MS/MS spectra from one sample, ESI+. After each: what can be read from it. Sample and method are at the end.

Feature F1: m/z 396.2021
> 99.0441   141 <C5H7O2+>
> 213.1276   127 <C15H17O+>
> 215.1077   153 <C14H15O2+>
> 215.1669   565 <C15H21N+•>
> 227.1070   169
> 229.1227   140 <C15H17O2+>
> 241.1229   174
> 255.1016   159
> 255.1382   237 <C17H19O2+>
> 259.1336   126 <C16H19O3+>
> 269.1175   157 <C17H17O3+>
> 269.1536   188 <C18H21O2+>
> 273.1122   165
> 273.1483   167 <C17H21O3+>
> 283.1328   199 <C18H19O3+>
> 287.1278   209 <C17H19O4+>
> 287.1643   167 <C18H23O3+>
> 297.1487   292 <C19H21O3+ (loss of CH9NO4)>
> 301.1071   185 <C17H17O5+ (loss of C3H13NO2)>
> 301.1437   277 <C18H21O4+ (loss of C2H9NO3)>
> 315.1227   296 <C18H19O5+ (loss of C2H11NO2)>
> 315.1593   576 <C19H23O4+ (loss of CH7NO3)>
> 319.1543   170 <C18H23O5+ (loss of C2H7NO2)>
> 325.1432   163 <C20H21O4+ (loss of H9NO3)>
> 329.1388   151 <C19H21O5+ (loss of CH9NO2)>
> 333.1331   330 <C18H21O6+ (loss of C2H9NO)>
> 333.1703   327 <C19H25O5+ (loss of CH5NO2)>
> 343.1174   208
> 343.1544   612 <C20H23O5+ (loss of 2 H2O + NH3)>
> 347.1125   137
> 347.1501   154 <C19H23O6+ (loss of CH7NO)>
> 361.1271   526
> 361.1652   1000 <C20H25O6+ (loss of H2O + NH3)>
> 379.1379   553
> 379.1764   776 <C20H27O7+ (loss of NH3)>
> 396.2047   251 <C20H30NO7+ precursor>
Assignment: Ion formula C20H30NO7+; adduct and structure open. RT = 340 s

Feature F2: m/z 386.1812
> 175.1120   122 <C12H15O+>
> 177.0911   118 <C11H13O2+>
> 189.0915   117 <C12H13O2+>
> 199.1121   134 <C14H15O+>
> 201.1277   127 <C14H17O+>
> 203.1069   189 <C13H15O2+>
> 217.1225   205 <C14H17O2+>
> 227.1075   183 <C15H15O2+>
> 229.1226   150 <C15H17O2+>
> 231.1019   208
> 231.1376   142 <C15H19O2+>
> 245.1174   344 <C15H17O3+>
> 249.1126   125 <C14H17O4+>
> 259.0970   124 <C15H15O4+>
> 259.1332   235 <C16H19O3+>
> 263.1281   208 <C15H19O4+>
> 273.1124   336 <C16H17O4+>
> 277.1077   139 <C15H17O5+>
> 277.1437   244 <C16H21O4+>
> 287.1280   251 <C17H19O4+ (loss of CH9NO4)>
> 287.1642   155
> 291.1229   432 <C16H19O5+ (loss of C2H9NO3)>
> 301.1072   165 <C17H17O5+ (loss of CH11NO3)>
> 305.1386   542 <C17H21O5+ (loss of CH7NO3)>
> 305.1747   181
> 309.1334   235 <C16H21O6+ (loss of C2H7NO2)>
> 315.1229   159 <C18H19O5+ (loss of H9NO3)>
> 315.1595   140
> 319.1179   333 <C17H19O6+ (loss of CH9NO2)>
> 323.1493   468 <C17H23O6+ (loss of CH5NO2)>
> 333.1334   524 <C18H21O6+ (loss of 2 H2O + NH3)>
> 333.1703   310
> 337.1283   349 <C17H21O7+ (loss of CH7NO)>
> 351.1441   1000 <C18H23O7+ (loss of H2O + NH3)>
> 351.1816   280
> 369.1545   520 <C18H25O8+ (loss of NH3)>
Assignment: Ion C18H28NO8+, likely [M+NH4]+ of C18H24O8; structure open. RT = 340 s

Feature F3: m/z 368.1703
> 81.0701   44 <C6H9+>
> 89.0599   59 <C4H9O2+>
> 109.0650   124 <C7H9O+>
> 133.0861   84 <C6H13O3+>
> 137.0599   1000 <C8H9O2+>
> 157.1014   32
> 169.0862   316 <C9H13O3+>
> 171.1169   32
> 187.0966   67 <C9H15O4+>
> 201.1122   511 <C10H17O4+>
> 217.1225   33
> 227.1074   37
> 231.1019   33
> 231.1379   33
> 241.1224   43 <C16H17O2+>
> 241.1588   42 <C17H21O+>
> 243.1386   30
> 245.1176   41 <C15H17O3+>
> 259.1332   108 <C16H19O3+>
> 269.1541   39
> 271.1696   78
> 273.1125   52 <C16H17O4+ (loss of C2H9NO3)>
> 287.1282   85 <C17H19O4+ (loss of CH7NO3)>
> 287.1644   85
> 291.1231   40 <C16H19O5+ (loss of C2H7NO2)>
> 297.1492   36
> 305.1388   120 <C17H21O5+ (loss of CH5NO2)>
> 305.1747   35
> 315.1229   59 <C18H19O5+ (loss of 2 H2O + NH3)>
> 315.1596   105
> 319.1177   36
> 333.1332   167 <C18H21O6+ (loss of H2O + NH3)>
> 333.1705   164
> 351.1440   212 <C18H23O7+ (loss of NH3)>
> 351.1818   95
> 368.1707   50 <C18H26NO7+ precursor>
Assignment: Ion formula C18H26NO7+; adduct and structure open. RT = 341 s

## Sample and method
Source given for the study: Ocean Environmental Samples
MS platform: Q Exactive
Study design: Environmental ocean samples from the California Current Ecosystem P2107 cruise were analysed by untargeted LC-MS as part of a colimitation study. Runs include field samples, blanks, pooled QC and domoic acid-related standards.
Sample metadata: method: Q Exactive
Data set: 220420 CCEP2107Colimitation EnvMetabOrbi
